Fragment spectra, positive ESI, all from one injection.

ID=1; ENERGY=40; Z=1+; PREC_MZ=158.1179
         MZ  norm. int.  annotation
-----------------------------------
    57.0702       0.047     C4H9+
    58.0655       0.092    C3H8N+
    70.0654       0.034 C4H8N+ loss of C4H8O2
    72.0810       0.100 C4H10N+ loss of C4H6O2
    75.9356       0.066
    85.0287       0.026 C4H5O2+ loss of C4H11N
    98.0966       0.037 C6H12N+ loss of C2H4O2
   102.0917       0.157 C5H12NO+ loss of C3H4O
   112.0760       0.033 C6H10NO+ loss of C2H6O
   114.0919       0.130 C6H12NO+ loss of C2H4O
   114.1113       0.071
   116.9623       0.084
   134.9726       0.055
   158.1181       1.000 C8H16NO2+ (precursor)
Ion formula C8H16NO2+; adduct and structure open. RT = 5.0 min

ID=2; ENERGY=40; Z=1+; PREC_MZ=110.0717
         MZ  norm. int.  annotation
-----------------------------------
    83.0604       0.303 C4H7N2+ loss of HCN
    93.0452       0.240 C5H5N2+ loss of NH3
   110.0717       1.000 C5H8N3+ (precursor)
Likely formula C5H7N3 ([M+H]+, ion C5H8N3+). RT = 5.0 min

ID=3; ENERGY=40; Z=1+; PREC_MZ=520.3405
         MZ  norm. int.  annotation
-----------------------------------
    60.0812       0.090   C3H10N+
    71.0732       0.044
    81.0701       0.027
    86.0967       0.397   C5H12N+
    98.9846       0.025
   104.1073       0.661  C5H14NO+
   125.0002       0.224  C2H6O4P+
   184.0739       1.000 C5H15NO4P+
   364.4291       0.021
   502.3286       0.068
   513.4321       0.021
   520.3409       0.469 C26H51NO7P+ (precursor)
[M+H]+ of LPC 18:2, C26H50NO7P (rule-based lipid annotation). The chain is known only by its carbons and double bonds. RT = 5.0 min

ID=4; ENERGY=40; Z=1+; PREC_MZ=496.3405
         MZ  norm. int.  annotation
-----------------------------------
    60.0811       0.085   C3H10N+
    86.0966       0.377   C5H12N+
   104.1073       0.727  C5H14NO+
   117.1236       0.040
   125.0001       0.236  C2H6O4P+
   184.0739       1.000 C5H15NO4P+
   265.0180       0.041
   270.2830       0.034
   478.3330       0.099
   496.3401       0.591 C24H51NO7P+ (precursor)
Level 3: LPC 16:0 | C24H50NO7P | [M+H]+. The spectrum gives chain length, not branching or attachment site. RT = 5.1 min

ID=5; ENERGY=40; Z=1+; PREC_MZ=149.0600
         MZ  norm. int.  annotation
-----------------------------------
    50.0643       0.031
    61.0589       0.035
    65.0389       0.464 C5H5+ loss of C4H4O2
    73.0652       0.047
    74.9159       0.038
    83.8987       0.032
    93.0339       0.192 C6H5O+ loss of C3H4O
   103.0547       0.064 C8H7+ loss of CH2O2
   105.0339       0.055 C7H5O+ loss of C2H4O
   111.0446       0.071 C6H7O2+ loss of C3H2
   121.0287       1.000 C7H5O2+ loss of C2H4
   121.0398       0.413
   121.1122       0.032
   149.0603       0.090 C9H9O2+ (precursor)
Ion formula C9H9O2+; adduct and structure open. RT = 5.2 min.
Structure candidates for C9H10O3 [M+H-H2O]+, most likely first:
- Ethyl salicylate, CCOC(=O)c1ccccc1O: 0.19
- 2-Ethoxybenzoic acid, CCOc1ccccc1C(=O)O: 0.03
- none of these: 0.78

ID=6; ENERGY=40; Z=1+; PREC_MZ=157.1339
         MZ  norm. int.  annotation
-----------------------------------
    58.0655       0.055 C3H8N+ loss of C5H9NO
    70.0654       0.239 C4H8N+ loss of C4H9NO
    72.0810       0.049 C4H10N+ loss of C4H7NO
    74.9278       0.158
    74.9377       0.054
    88.0764       0.053 C4H10NO+ loss of C4H7N
    96.0810       0.217 C6H10N+ loss of C2H7NO
    98.0603       0.030
   113.1076       1.000 C6H13N2+ loss of C2H4O
   114.0913       0.082 C6H12NO+ loss of C2H5N
   115.9543       0.190
   115.9642       0.094
   133.9651       0.145
   157.1333       0.086 C8H17N2O+ (precursor)
Ion formula C8H17N2O+; adduct and structure open. RT = 5.2 min

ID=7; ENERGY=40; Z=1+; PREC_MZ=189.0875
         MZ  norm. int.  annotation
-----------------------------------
    84.0447       0.507   C4H6NO+
    98.0604       0.043
   116.0710       0.091
   129.0662       0.029 C5H9N2O2+ loss of C2H4O2
   130.0504       1.000 C5H8NO3+ loss of C2H5NO
   143.0828       0.022 C6H11N2O2+ loss of CH2O2
   147.0770       0.040 C5H11N2O3+ loss of C2H2O
   149.0240       0.193
   172.0620       0.073
   189.0903       0.032
[M+H]+ of Aceglutamide (C7H12N2O4); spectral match. CC(=O)NC(CCC(N)=O)C(=O)O. (Carboxylic acids and derivatives). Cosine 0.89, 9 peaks. RT = 5.1 min

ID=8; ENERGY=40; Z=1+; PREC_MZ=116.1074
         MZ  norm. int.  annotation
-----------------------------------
    70.0654       0.216 C4H8N+ loss of C2H6O
    72.0809       0.256 C4H10N+ loss of C2H4O
    78.9357       0.083
    81.0699       0.089 C6H9+ loss of H2O + NH3
    98.0968       1.000 C6H12N+ loss of H2O
   116.1072       0.696 C6H14NO+ (precursor)
Ion formula C6H14NO+; adduct and structure open. RT = 5.0 min

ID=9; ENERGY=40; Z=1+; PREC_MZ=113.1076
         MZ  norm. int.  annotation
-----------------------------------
    56.0497       0.060 C3H6N+ loss of C3H7N
    70.0290       0.097
    70.0654       0.948 C4H8N+ loss of C2H5N
    79.0544       0.063
    96.0081       0.058
    96.0811       1.000 C6H10N+ loss of NH3
   113.1076       0.619 C6H13N2+ (precursor)
Ion formula C6H13N2+; adduct and structure open. RT = 5.0 min

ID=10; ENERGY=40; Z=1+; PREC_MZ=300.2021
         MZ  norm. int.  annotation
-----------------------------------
    89.0599       1.000   C4H9O2+
   133.0862       0.570  C6H13O3+
   156.0136       0.080
   177.1129       0.149
   252.1371       0.086
   272.1530       0.100
   283.1758       0.927 C12H27O7+ loss of NH3
[M+NH4]+ of C12H26O7: Hexaethylene glycol, OCCOCCOCCOCCOCCOCCO. Class: Organooxygen compounds. RT = 5.1 min.
Structure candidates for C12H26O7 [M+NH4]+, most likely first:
- Hexaethylene glycol, OCCOCCOCCOCCOCCOCCO: 0.93
- none of these: 0.07

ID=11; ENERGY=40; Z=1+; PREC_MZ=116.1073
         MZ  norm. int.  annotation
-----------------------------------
    70.0654       0.334 C4H8N+ loss of C2H6O
    72.0809       0.314 C4H10N+ loss of C2H4O
    74.9277       0.240
    74.9378       0.123
    81.0703       0.095 C6H9+ loss of H2O + NH3
    97.0639       0.090
    98.0970       1.000 C6H12N+ loss of H2O
   116.1073       0.736 C6H14NO+ (precursor)
Ion formula C6H14NO+; adduct and structure open. RT = 5.2 min

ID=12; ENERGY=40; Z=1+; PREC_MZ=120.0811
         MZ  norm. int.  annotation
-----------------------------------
    61.0399       0.028
    77.0390       0.007
    91.0546       0.029 C7H7+ loss of CH3N
    93.0701       0.068 C7H9+ loss of HCN
    95.0495       0.011
   103.0546       0.317 C8H7+ loss of NH3
   118.0655       0.008
   120.0811       1.000 C8H10N+ (precursor)
Ion formula C8H10N+; adduct and structure open. Possibly formed in the source. RT = 5.0 min

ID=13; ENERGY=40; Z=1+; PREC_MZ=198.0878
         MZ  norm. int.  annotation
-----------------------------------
    83.0606       0.023
    93.0448       0.020
    95.0606       0.050   C5H7N2+
   110.0716       1.000 C5H8N3+ histidine immonium
   152.0822       0.299 C7H10N3O+ loss of CH2O2
   156.0771       0.312 C6H10N3O2+ loss of C2H2O
   180.0770       0.068 C8H10N3O2+ loss of H2O
   198.0880       0.235 C8H12N3O3+ (precursor)
Putatively N-Acetylhistidine (C8H11N3O3, [M+H]+): CC(=O)NC(Cc1cnc[nH]1)C(=O)O Stereochemistry is not determined. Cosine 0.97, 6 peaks. RT = 5.0 min

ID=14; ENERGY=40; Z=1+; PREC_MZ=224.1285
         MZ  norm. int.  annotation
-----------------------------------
    58.0654       0.072    C3H8N+
    60.0810       0.036   C3H10N+
    77.0387       0.022     C6H5+
    79.0545       0.140     C6H7+
    91.0545       0.123     C7H7+
    93.0702       0.446     C7H9+
    95.0494       0.032    C6H7O+
   119.0497       0.040    C8H7O+
   121.0651       0.190    C8H9O+
   149.0238       0.024
   150.0270       0.056
   159.9671       0.016
   165.0552       0.297 C9H9O3+ loss of C3H9N
   224.1287       1.000 C12H18NO3+ (precursor)
Ion formula C12H18NO3+; adduct and structure open. RT = 5.2 min.
Structure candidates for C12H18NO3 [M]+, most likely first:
- tyrosine betaine, C[N+](C)(C)C(Cc1ccc(O)cc1)C(=O)O: 0.10
- C[N+](C)(C)CC(OC(=O)O)c1ccccc1 (in silico): 0.05
- none of these: 0.85

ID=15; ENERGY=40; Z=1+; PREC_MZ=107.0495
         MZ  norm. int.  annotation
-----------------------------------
    74.0720       0.058
    79.0545       1.000 C6H7+ loss of CO
    91.0542       0.119
   107.0494       0.498 C7H7O+ (precursor)
Ion formula C7H7O+; adduct and structure open. RT = 5.1 min

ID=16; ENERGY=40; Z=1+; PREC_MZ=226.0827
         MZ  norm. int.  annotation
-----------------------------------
    95.0242       0.027
   112.0509       1.000  C4H6N3O+
   147.0559       0.030
   190.0616       0.090 C9H8N3O2+ loss of 2 H2O
   208.0728       0.040
   226.0834       0.036 C9H12N3O4+ (precursor)
Ion formula C9H12N3O4+; adduct and structure open. RT = 5.1 min

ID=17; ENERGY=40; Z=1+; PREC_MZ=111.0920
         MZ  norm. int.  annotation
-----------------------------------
    69.0700       0.023 C5H9+ loss of CH2N2
    69.0919       0.016
    70.0402       0.028
    70.0654       0.203 C4H8N+ loss of C2H3N
    82.0526       0.013
    83.0605       0.054 C4H7N2+ loss of C2H4
    88.0046       0.017
   101.0696       0.028
   111.0919       1.000 C6H11N2+ (precursor)
Ion formula C6H11N2+; adduct and structure open. RT = 5.1 min

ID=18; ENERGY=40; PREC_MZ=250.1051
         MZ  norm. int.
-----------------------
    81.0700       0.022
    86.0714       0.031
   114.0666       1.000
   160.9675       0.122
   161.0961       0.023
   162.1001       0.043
No confident match or formula. RT = 5.1 min

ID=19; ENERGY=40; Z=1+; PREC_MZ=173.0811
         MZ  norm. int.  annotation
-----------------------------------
    55.0295       0.089
    55.0546       0.189     C4H7+
    57.0703       0.097     C4H9+
    83.0494       0.181 C5H7O+ loss of C3H6O3
    85.0287       0.127 C4H5O2+ loss of C4H8O2
    87.0556       0.269
   101.0599       0.176 C5H9O2+ loss of C3H4O2
   111.0442       0.421 C6H7O2+ loss of C2H6O2
   113.0347       0.199
   129.0548       0.084 C6H9O3+ loss of C2H4O
   130.0616       0.107
   130.1593       0.156
   155.0708       0.312 C8H11O3+ loss of H2O
   173.0808       1.000 C8H13O4+ (precursor)
Ion formula C8H13O4+; adduct and structure open. Possibly formed in the source. RT = 5.1 min

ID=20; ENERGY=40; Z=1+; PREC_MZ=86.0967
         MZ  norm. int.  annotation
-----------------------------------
    56.0499       0.069 C3H6N+ loss of C2H6
    58.0654       0.055 C3H8N+ loss of C2H4
    65.9892       0.030
    69.0335       0.039
    71.0732       0.623
    86.0967       1.000 C5H12N+ (precursor)
Ion formula C5H12N+; adduct and structure open. Another ion of the same compound would help confirm this. RT = 5.0 min

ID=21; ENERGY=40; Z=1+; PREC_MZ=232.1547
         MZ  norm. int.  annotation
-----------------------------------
    60.0811       0.056   C3H10N+
    85.0286       1.000   C4H5O2+
   144.1026       0.029 C7H14NO2+ loss of C4H8O2
   173.0812       0.136 C8H13O4+ loss of C3H9N
   232.1549       0.490 C11H22NO4+ (precursor)
Lipid CAR 4:0 (C11H22NO4, [M]+), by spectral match. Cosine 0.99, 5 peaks. RT = 5.1 min

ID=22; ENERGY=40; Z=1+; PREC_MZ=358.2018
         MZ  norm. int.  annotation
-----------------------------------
    91.0547       1.000     C7H7+
   149.0235       0.363   C8H5O3+
Ion formula C21H28NO4+; adduct and structure open. RT = 5.0 min

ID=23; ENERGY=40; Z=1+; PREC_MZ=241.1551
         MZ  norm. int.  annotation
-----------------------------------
    58.0655       0.075    C3H8N+
    61.0402       0.012
    70.0652       0.013    C4H8N+
    84.0809       0.040   C5H10N+
    89.0597       0.017
   104.0710       0.012 C4H10NO2+
   125.1077       0.145  C7H13N2+
   126.0912       0.026  C7H12NO+
   128.1073       0.024  C7H14NO+
   171.1132       0.216 C8H15N2O2+ loss of C4H6O
   181.0273       0.012
   196.0975       0.031 C10H14NO3+ loss of C2H7N
   196.1279       0.019
   241.1552       1.000 C12H21N2O3+ (precursor)
Tentative composition C12H21N2O3+. RT = 5.1 min

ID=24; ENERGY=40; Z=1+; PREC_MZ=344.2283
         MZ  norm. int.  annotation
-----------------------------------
    70.9785       0.135
    89.0600       1.000   C4H9O2+
   113.8613       0.125
   133.0867       0.597  C6H13O3+
   155.9155       0.120
   164.1108       0.145
   174.0762       0.126 C7H12NO4+
   177.1132       0.244  C8H17O4+
   271.1433       0.138
   327.2017       0.671 C14H31O8+ loss of NH3
[M+NH4]+ of C14H30O8: heptaethylene glycol, OCCOCCOCCOCCOCCOCCOCCO, or an isomer much like it. Class: Organooxygen compounds. RT = 5.1 min.
Structure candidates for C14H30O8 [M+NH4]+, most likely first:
- heptaethylene glycol, OCCOCCOCCOCCOCCOCCOCCO: 0.46
- none of these: 0.54

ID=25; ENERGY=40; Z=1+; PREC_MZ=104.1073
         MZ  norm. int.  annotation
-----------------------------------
    58.0657       0.022 C3H8N+ loss of C2H6O
    60.0812       0.161 C3H10N+ loss of C2H4O
    86.0601       0.026
   104.1073       1.000 C5H14NO+ (precursor)
Ion formula C5H14NO+; adduct and structure open. Class: Organonitrogen compounds. Possibly formed in the source. RT = 5.1 min

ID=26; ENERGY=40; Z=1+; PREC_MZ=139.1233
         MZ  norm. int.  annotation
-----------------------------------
    56.0743       0.008
    70.0653       0.029 C4H8N+ loss of C4H7N
    84.0807       0.012 C5H10N+ loss of C3H5N
    97.0761       0.011 C5H9N2+ loss of C3H6
    98.0968       0.085 C6H12N+ loss of C2H3N
    99.0633       0.010
   110.0839       0.011
   111.0920       0.086 C6H11N2+ loss of C2H4
   139.1234       1.000 C8H15N2+ (precursor)
Ion formula C8H15N2+; adduct and structure open. RT = 5.1 min

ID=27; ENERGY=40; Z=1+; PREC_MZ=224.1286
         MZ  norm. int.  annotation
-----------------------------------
    58.0654       0.079    C3H8N+
    60.0810       0.070   C3H10N+
    77.0389       0.030     C6H5+
    79.0545       0.120     C6H7+
    91.0547       0.113     C7H7+
    93.0702       0.459     C7H9+
    95.0493       0.046    C6H7O+
   105.0453       0.031
   119.0495       0.057    C8H7O+
   121.0652       0.206    C8H9O+
   149.0233       0.054
   150.0274       0.065
   165.0549       0.336 C9H9O3+ loss of C3H9N
   224.1285       1.000 C12H18NO3+ (precursor)
Ion formula C12H18NO3+; adduct and structure open. RT = 5.0 min.
Structure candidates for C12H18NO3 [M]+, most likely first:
- tyrosine betaine, C[N+](C)(C)C(Cc1ccc(O)cc1)C(=O)O: 0.10
- C[N+](C)(C)CC(OC(=O)O)c1ccccc1 (in silico): 0.05
- none of these: 0.85

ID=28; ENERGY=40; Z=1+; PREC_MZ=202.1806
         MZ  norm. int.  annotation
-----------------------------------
    57.0703       0.019
    62.0604       0.176   C2H8NO+
    81.0701       0.023     C6H9+
    84.0812       0.027 C5H10N+ tetrahydropyridinium (piperidine type)
    85.0650       0.051    C5H9O+
   102.0917       0.493  C5H12NO+
   123.1172       0.030 C9H15+ loss of C2H9NO2
   146.1181       0.014 C7H16NO2+ loss of C4H8
   202.1807       1.000 C11H24NO2+ (precursor)
Putatively 4-Hydroxy-1-(2-hydroxyethyl)-2,2,6,6-tetramethylpiperidine (C11H23NO2, [M+H]+): CC1(C)CC(O)CC(C)(C)N1CCO. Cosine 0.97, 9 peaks. RT = 5.1 min

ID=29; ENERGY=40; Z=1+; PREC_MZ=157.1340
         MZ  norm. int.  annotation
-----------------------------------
    58.0655       0.037
    69.0700       0.025
    70.0654       0.211 C4H8N+ loss of C4H9NO
    72.0810       0.049 C4H10N+ loss of C4H7NO
    74.9278       0.111
    88.0759       0.051 C4H10NO+ loss of C4H7N
    96.0810       0.197 C6H10N+ loss of C2H7NO
    98.0606       0.029
   113.1076       1.000 C6H13N2+ loss of C2H4O
   114.0915       0.079 C6H12NO+ loss of C2H5N
   115.9544       0.170
   115.9643       0.055
   133.9651       0.117
   157.1341       0.107 C8H17N2O+ (precursor)
Ion formula C8H17N2O+; adduct and structure open. RT = 5.0 min

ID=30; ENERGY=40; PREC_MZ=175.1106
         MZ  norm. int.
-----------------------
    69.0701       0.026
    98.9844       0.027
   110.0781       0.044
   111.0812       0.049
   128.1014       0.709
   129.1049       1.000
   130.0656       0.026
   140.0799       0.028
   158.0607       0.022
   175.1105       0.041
Unassigned. RT = 5.2 min

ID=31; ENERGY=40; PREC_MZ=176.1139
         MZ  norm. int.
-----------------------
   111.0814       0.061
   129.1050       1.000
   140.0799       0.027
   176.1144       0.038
Not annotated. RT = 5.1 min

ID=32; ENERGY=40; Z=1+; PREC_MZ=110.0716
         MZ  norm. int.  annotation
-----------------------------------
    83.0604       0.281 C4H7N2+ loss of HCN
    93.0452       0.226 C5H5N2+ loss of NH3
   110.0717       1.000 C5H8N3+ (precursor)
Ion formula C5H8N3+; adduct and structure open. Possibly formed in the source. RT = 5.2 min

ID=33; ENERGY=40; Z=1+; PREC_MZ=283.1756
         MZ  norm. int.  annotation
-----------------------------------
    57.0703       0.074     C4H9+
    67.9279       0.068
    89.0599       1.000   C4H9O2+
   133.0863       0.567  C6H13O3+
   177.1132       0.191  C8H17O4+
   193.1360       0.101
   206.0422       0.067
   225.7883       0.070
   239.1499       0.073 C10H23O6+ loss of C2H4O
   283.1758       0.150 C12H27O7+ (precursor)
Ion formula C12H27O7+; adduct and structure open. Class: Organooxygen compounds. RT = 5.0 min

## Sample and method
Mass spectrometer: Thermo Q Exactive HF-X Orbitrap
Sample: method: positive ion data-dependent MS/MS; run type: pooled QC; chromatography: HILIC; SeQuant ZIC- pHILIC (150 x 2.1mm,5um); material: Blood (serum)
Project: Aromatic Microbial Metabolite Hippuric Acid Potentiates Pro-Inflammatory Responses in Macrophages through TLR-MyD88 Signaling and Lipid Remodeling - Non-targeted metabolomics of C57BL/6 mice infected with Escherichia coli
